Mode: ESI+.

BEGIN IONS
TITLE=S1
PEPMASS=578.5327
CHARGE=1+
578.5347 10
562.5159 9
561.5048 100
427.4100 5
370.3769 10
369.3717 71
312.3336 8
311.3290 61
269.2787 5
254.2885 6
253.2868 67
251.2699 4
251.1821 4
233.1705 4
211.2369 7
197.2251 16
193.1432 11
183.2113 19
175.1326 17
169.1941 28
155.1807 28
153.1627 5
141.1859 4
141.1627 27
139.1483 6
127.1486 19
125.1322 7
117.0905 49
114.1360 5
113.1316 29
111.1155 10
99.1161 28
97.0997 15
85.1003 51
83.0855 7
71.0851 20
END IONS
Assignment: C33H72NO6+; most likely C33H68O6 as [M+NH4]+. No structure assigned. Likely class: Organooxygen compounds. Confidence 0.92. Retention time: 1092 s.
Peaks:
m/z 71.0851 C5H11+
m/z 83.0855 C6H11+
m/z 85.1003 C6H13+
m/z 97.0997 C7H13+
m/z 99.1161 C7H15+
m/z 111.1155 C8H15+
m/z 113.1316 C8H17+
m/z 117.0905 C6H13O2+
m/z 125.1322 C9H17+
m/z 139.1483 C10H19+
m/z 141.1627 C10H21+
m/z 153.1627 C11H21+
m/z 169.1941 C12H25+
m/z 175.1326 C9H19O3+
m/z 193.1432 C9H21O4+
m/z 197.2251 C14H29+
m/z 253.2868 C18H37+
m/z 311.3290 C21H43O+
m/z 561.5048 C33H69O6+
m/z 578.5347 precursor
Chance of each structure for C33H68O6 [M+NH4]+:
CCCCCCCCCCCCCCCCCCOCC(C)OCC(C)OCC(C)OCC(C)OCC(C)O: 10%
something else: 90%

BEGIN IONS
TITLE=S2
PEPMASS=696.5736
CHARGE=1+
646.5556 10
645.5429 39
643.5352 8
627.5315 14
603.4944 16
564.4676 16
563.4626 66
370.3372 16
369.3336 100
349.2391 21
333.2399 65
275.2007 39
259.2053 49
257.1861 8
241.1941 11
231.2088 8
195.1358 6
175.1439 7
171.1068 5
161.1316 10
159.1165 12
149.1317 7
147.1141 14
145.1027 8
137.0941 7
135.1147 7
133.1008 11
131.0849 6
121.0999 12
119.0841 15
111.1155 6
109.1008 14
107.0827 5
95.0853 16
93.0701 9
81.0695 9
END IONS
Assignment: Ion formula C41H78NO7+; adduct and structure open. Confidence 0.98. Retention time: 1095 s.
Peaks:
m/z 81.0695 C6H9+
m/z 93.0701 C7H9+
m/z 95.0853 C7H11+
m/z 109.1008 C8H13+
m/z 111.1155 C8H15+
m/z 119.0841 C9H11+
m/z 131.0849 C10H11+
m/z 159.1165 C12H15+
m/z 195.1358 C12H19O2+
m/z 231.2088 C17H27+
m/z 241.1941 C18H25+
m/z 259.2053 C18H27O+
m/z 275.2007 C18H27O2+
m/z 333.2399 C21H33O3+
m/z 349.2391 C24H31NO+•
m/z 369.3336 C23H45O3+
m/z 563.4626 C35H63O5+
m/z 603.4944 C38H67O5+
m/z 646.5556 C37H76NO7+

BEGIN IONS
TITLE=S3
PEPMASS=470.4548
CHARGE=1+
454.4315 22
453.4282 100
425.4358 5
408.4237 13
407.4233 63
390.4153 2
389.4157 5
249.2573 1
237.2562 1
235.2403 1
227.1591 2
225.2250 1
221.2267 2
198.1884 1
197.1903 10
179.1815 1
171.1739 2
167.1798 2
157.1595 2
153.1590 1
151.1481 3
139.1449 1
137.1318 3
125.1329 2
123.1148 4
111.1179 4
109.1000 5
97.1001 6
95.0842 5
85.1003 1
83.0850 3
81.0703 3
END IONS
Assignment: C29H60NO3+; most likely C29H56O3 as [M+NH4]+. No structure assigned. Likely class: Fatty Acyls. Confidence 0.99. Retention time: 1098 s.
Peaks:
m/z 95.0842 C7H11+
m/z 97.1001 C7H13+
m/z 109.1000 C8H13+
m/z 407.4233 C28H55O+
m/z 453.4282 C29H57O3+

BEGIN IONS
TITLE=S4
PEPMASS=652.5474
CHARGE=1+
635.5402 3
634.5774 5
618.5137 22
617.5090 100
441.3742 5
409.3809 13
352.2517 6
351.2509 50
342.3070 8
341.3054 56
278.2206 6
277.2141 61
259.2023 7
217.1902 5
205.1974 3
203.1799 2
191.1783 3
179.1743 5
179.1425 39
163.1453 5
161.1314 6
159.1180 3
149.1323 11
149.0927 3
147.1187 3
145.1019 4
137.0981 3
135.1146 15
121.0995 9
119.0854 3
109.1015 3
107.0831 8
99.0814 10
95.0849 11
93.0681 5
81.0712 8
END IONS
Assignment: Ion formula C39H74NO6+; adduct and structure open. Likely class: Glycerolipids. Confidence 1.00. Retention time: 1098 s.
Peaks:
m/z 95.0849 C7H11+
m/z 179.1425 C12H19O+
m/z 277.2141 C18H29O2+
m/z 341.3054 C24H39N+•
m/z 351.2509 C21H35O4+
m/z 617.5090 C39H69O5+

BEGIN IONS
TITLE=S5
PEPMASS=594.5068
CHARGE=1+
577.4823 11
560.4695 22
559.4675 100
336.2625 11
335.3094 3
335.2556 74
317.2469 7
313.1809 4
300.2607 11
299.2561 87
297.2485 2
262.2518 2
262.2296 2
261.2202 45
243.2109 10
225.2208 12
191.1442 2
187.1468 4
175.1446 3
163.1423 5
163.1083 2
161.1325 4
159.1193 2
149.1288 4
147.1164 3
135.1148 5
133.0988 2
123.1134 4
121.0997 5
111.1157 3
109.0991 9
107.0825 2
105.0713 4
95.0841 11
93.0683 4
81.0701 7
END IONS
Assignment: [M+NH4]+ of DG 15:0_18:3, C36H64O5 (rule-based lipid annotation). Retention time: 1100 s.
Peaks:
m/z 81.0701 C6H9+
m/z 93.0683 C7H9+
m/z 95.0841 C7H11+
m/z 187.1468 C14H19+
m/z 225.2208 C15H29O+
m/z 243.2109 C18H27+
m/z 261.2202 C18H29O+
m/z 299.2561 C18H35O3+
m/z 317.2469 C21H33O2+
m/z 335.2556 C21H35O3+
m/z 336.2625 C21H36O3+•
m/z 559.4675 C36H63O4+
m/z 577.4823 C36H65O5+

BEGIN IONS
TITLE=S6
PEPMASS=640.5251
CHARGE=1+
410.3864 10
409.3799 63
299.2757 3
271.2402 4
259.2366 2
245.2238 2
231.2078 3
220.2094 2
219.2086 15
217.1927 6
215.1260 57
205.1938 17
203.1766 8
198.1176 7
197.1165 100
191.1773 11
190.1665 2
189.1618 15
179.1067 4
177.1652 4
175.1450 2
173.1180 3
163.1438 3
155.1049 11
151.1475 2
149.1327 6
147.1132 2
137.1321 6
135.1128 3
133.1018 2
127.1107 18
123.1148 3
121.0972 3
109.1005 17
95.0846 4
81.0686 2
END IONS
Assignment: C41H70NO4+; most likely C41H66O4 as [M+NH4]+. No structure assigned. Likely class: Prenol lipids. Confidence 0.96. Retention time: 1101 s.
Peaks:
m/z 95.0846 C7H11+
m/z 109.1005 C8H13+
m/z 127.1107 C8H15O+
m/z 137.1321 C10H17+
m/z 155.1049 C9H15O2+
m/z 189.1618 C14H21+
m/z 191.1773 C14H23+
m/z 197.1165 C11H17O3+
m/z 205.1938 C15H25+
m/z 215.1260 C11H19O4+
m/z 217.1927 C16H25+
m/z 219.2086 C16H27+
m/z 271.2402 C20H31+
m/z 409.3799 C30H49+
m/z 410.3864 C30H50+•

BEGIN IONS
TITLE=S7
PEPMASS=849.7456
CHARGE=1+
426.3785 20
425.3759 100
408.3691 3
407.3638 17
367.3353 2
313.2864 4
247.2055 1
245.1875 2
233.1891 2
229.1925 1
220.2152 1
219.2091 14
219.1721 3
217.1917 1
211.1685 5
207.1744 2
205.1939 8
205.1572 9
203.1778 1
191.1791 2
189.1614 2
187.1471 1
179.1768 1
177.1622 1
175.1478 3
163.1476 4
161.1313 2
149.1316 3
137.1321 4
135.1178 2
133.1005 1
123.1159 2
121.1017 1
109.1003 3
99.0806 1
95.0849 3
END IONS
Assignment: Ion formula C60H97O2+; adduct and structure open. Confidence 0.96. Retention time: 1110 s.
Peaks:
m/z 137.1321 C10H17+
m/z 205.1572 C14H21O+
m/z 205.1939 C15H25+
m/z 211.1685 C13H23O2+
m/z 219.2091 C16H27+
m/z 313.2864 C23H37+
m/z 407.3638 C30H47+
m/z 425.3759 C30H49O+

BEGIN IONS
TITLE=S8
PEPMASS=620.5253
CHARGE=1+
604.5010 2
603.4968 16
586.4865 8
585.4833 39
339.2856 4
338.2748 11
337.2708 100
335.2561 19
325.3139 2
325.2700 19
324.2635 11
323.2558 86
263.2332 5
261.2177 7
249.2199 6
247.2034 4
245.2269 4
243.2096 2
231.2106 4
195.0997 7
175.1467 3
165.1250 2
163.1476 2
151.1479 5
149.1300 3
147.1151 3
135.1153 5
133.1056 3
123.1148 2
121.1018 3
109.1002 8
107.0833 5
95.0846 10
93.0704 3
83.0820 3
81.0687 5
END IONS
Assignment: [M+NH4]+ of DG 17:2_18:2, C38H66O5 (rule-based lipid annotation). Retention time: 1110 s.
Peaks:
m/z 81.0687 C6H9+
m/z 95.0846 C7H11+
m/z 109.1002 C8H13+
m/z 135.1153 C10H15+
m/z 151.1479 C11H19+
m/z 195.0997 C11H15O3+
m/z 231.2106 C17H27+
m/z 247.2034 C17H27O+
m/z 249.2199 C17H29O+
m/z 323.2558 C20H35O3+
m/z 325.2700 C20H37O3+
m/z 335.2561 C21H35O3+
m/z 337.2708 C21H37O3+
m/z 585.4833 C38H65O4+
m/z 603.4968 C38H67O5+

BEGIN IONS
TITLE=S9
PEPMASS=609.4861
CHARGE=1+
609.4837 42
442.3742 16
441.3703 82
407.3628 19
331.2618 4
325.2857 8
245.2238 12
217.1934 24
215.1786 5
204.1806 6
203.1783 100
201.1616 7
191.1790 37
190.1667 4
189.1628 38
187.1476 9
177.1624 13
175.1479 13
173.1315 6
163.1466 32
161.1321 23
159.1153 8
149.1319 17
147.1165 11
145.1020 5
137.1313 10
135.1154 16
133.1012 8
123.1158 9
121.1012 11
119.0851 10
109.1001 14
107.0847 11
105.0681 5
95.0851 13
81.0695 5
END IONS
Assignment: Ion formula C40H65O4+; adduct and structure open. Likely class: Prenol lipids. Confidence 1.00. Retention time: 1110 s.
Peaks:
m/z 81.0695 C6H9+
m/z 95.0851 C7H11+
m/z 107.0847 C8H11+
m/z 109.1001 C8H13+
m/z 119.0851 C9H11+
m/z 123.1158 C9H15+
m/z 135.1154 C10H15+
m/z 137.1313 C10H17+
m/z 147.1165 C11H15+
m/z 159.1153 C12H15+
m/z 163.1466 C12H19+
m/z 173.1315 C13H17+
m/z 175.1479 C13H19+
m/z 177.1624 C13H21+
m/z 187.1476 C14H19+
m/z 189.1628 C14H21+
m/z 191.1790 C14H23+
m/z 201.1616 C15H21+
m/z 203.1783 C15H23+
m/z 215.1786 C16H23+
m/z 217.1934 C16H25+
m/z 245.2238 C18H29+
m/z 325.2857 C24H37+
m/z 331.2618 C22H35O2+
m/z 407.3628 C30H47+
m/z 441.3703 C30H49O2+
m/z 609.4837 precursor

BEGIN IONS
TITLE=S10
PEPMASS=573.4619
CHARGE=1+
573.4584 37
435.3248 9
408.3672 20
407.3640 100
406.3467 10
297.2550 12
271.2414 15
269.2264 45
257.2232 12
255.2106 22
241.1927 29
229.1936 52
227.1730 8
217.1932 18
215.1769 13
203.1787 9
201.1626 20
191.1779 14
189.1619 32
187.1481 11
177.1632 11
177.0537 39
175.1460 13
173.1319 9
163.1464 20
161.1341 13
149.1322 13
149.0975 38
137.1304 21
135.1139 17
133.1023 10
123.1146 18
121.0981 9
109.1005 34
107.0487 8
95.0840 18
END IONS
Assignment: Ion formula C40H61O2+; adduct and structure open. Confidence 0.91. Retention time: 1112 s.
Peaks:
m/z 95.0840 C7H11+
m/z 107.0487 C7H7O+
m/z 109.1005 C8H13+
m/z 163.1464 C12H19+
m/z 173.1319 C13H17+
m/z 175.1460 C13H19+
m/z 177.1632 C13H21+
m/z 187.1481 C14H19+
m/z 189.1619 C14H21+
m/z 191.1779 C14H23+
m/z 201.1626 C15H21+
m/z 203.1787 C15H23+
m/z 215.1769 C16H23+
m/z 217.1932 C16H25+
m/z 229.1936 C17H25+
m/z 241.1927 C18H25+
m/z 255.2106 C19H27+
m/z 257.2232 C19H29+
m/z 269.2264 C20H29+
m/z 271.2414 C20H31+
m/z 297.2550 C22H33+
m/z 407.3640 C30H47+
m/z 435.3248 C30H43O2+
m/z 573.4584 precursor

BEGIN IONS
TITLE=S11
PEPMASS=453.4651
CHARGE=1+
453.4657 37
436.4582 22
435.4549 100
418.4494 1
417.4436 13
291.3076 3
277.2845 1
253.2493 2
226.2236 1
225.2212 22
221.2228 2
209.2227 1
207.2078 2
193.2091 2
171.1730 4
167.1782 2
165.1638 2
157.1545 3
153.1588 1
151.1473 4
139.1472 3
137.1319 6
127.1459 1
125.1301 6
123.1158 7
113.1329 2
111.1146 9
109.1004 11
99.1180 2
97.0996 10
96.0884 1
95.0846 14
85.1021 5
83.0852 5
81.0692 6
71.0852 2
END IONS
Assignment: Ion formula C30H61O2+; adduct and structure open. Likely class: Fatty Acyls. Confidence 1.00. Retention time: 1115 s.
Peaks:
m/z 81.0692 C6H9+
m/z 83.0852 C6H11+
m/z 95.0846 C7H11+
m/z 97.0996 C7H13+
m/z 109.1004 C8H13+
m/z 123.1158 C9H15+
m/z 137.1319 C10H17+
m/z 225.2212 C15H29O+
m/z 417.4436 C30H57+
m/z 435.4549 C30H59O+
m/z 453.4657 precursor

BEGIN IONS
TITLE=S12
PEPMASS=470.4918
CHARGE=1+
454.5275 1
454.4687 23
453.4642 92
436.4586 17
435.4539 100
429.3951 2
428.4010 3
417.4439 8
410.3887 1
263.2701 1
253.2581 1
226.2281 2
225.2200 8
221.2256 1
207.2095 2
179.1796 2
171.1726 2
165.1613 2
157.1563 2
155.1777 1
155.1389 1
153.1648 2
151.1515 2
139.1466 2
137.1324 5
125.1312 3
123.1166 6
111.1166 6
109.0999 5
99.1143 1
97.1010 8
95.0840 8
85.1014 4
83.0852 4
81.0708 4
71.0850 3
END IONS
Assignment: C30H64NO2+; most likely C30H60O2 as [M+NH4]+. No structure assigned. Likely class: Fatty Acyls. Confidence 0.98. Retention time: 1115 s.
Peaks:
m/z 95.0840 C7H11+
m/z 97.1010 C7H13+
m/z 109.0999 C8H13+
m/z 111.1166 C8H15+
m/z 123.1166 C9H15+
m/z 137.1324 C10H17+
m/z 225.2200 C15H29O+
m/z 417.4439 C30H57+
m/z 435.4539 C30H59O+
m/z 453.4642 C30H61O2+

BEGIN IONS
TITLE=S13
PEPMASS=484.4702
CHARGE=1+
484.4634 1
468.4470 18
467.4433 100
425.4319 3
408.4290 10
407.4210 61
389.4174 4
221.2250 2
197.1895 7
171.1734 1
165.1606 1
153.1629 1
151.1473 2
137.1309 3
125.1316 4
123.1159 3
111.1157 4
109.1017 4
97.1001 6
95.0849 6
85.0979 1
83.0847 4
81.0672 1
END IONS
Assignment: Ion formula C30H62NO3+; adduct and structure open. Likely class: Fatty Acyls. Confidence 1.00. Retention time: 1122 s.
Peaks:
m/z 83.0847 C6H11+
m/z 95.0849 C7H11+
m/z 97.1001 C7H13+
m/z 197.1895 C13H25O+
m/z 407.4210 C28H55O+
m/z 467.4433 C30H59O3+

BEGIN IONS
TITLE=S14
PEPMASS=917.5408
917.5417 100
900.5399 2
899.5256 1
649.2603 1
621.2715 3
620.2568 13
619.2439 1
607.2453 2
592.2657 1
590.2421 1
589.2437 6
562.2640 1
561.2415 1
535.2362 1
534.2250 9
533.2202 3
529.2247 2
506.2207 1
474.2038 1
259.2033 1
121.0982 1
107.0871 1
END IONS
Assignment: Unassigned. Retention time: 1123 s.

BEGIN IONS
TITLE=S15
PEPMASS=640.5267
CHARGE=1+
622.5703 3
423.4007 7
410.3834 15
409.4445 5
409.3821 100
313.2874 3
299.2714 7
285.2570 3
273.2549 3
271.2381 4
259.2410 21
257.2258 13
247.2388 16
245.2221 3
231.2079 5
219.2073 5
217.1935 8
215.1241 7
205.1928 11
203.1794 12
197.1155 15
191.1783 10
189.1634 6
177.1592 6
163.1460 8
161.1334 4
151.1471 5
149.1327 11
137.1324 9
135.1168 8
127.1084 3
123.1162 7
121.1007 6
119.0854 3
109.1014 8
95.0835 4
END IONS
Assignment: C41H70NO4+; most likely C41H66O4 as [M+NH4]+. No structure assigned. Likely class: Prenol lipids. Confidence 0.93. Retention time: 1129 s.
Peaks:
m/z 109.1014 C8H13+
m/z 123.1162 C9H15+
m/z 135.1168 C10H15+
m/z 137.1324 C10H17+
m/z 151.1471 C11H19+
m/z 189.1634 C14H21+
m/z 191.1783 C14H23+
m/z 197.1155 C11H17O3+
m/z 203.1794 C15H23+
m/z 205.1928 C15H25+
m/z 217.1935 C16H25+
m/z 231.2079 C17H27+
m/z 257.2258 C19H29+
m/z 259.2410 C19H31+
m/z 299.2714 C22H35+
m/z 409.3821 C30H49+

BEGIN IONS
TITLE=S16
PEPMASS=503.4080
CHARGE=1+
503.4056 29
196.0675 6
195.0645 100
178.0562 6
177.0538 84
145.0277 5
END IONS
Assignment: Ion formula C32H55O4+; adduct and structure open. Likely class: Cinnamic acids and derivatives. Confidence 0.96. Retention time: 1130 s.
Peaks:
m/z 145.0277 C9H5O2+
m/z 177.0538 C10H9O3+
m/z 195.0645 C10H11O4+
m/z 503.4056 precursor

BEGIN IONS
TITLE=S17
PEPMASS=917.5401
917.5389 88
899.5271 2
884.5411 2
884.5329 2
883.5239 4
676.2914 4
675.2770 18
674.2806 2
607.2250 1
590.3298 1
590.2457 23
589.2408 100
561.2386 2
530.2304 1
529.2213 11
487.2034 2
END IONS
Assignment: No annotation. Retention time: 1138 s.

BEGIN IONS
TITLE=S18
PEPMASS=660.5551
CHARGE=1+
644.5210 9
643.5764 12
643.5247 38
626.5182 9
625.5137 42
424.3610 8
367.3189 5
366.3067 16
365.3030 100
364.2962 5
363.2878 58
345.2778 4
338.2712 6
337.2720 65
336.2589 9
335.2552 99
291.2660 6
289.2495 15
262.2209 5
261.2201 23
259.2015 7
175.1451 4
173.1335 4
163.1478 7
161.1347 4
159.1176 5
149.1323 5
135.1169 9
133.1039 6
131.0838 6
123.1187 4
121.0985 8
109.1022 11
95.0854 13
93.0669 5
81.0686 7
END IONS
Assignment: Lipid: DG 38:5 (C41H70O5, [M+NH4]+). Retention time: 1145 s.
Peaks:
m/z 81.0686 C6H9+
m/z 95.0854 C7H11+
m/z 131.0838 C10H11+
m/z 135.1169 C10H15+
m/z 163.1478 C12H19+
m/z 261.2201 C18H29O+
m/z 289.2495 C20H33O+
m/z 291.2660 C20H35O+
m/z 335.2552 C21H35O3+
m/z 337.2720 C21H37O3+
m/z 363.2878 C23H39O3+
m/z 365.3030 C23H41O3+
m/z 367.3189 C23H43O3+
m/z 625.5137 C41H69O4+
m/z 643.5247 C41H71O5+
m/z 644.5210 C40H70NO5+

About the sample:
Sample origin: Euphorbia lathyris
Acquired on: Maxis II q-TOF
Preparation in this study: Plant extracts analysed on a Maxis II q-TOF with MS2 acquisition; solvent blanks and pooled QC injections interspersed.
Title: Various plant parts
Tags: Euphorbia, LC-MS
Repository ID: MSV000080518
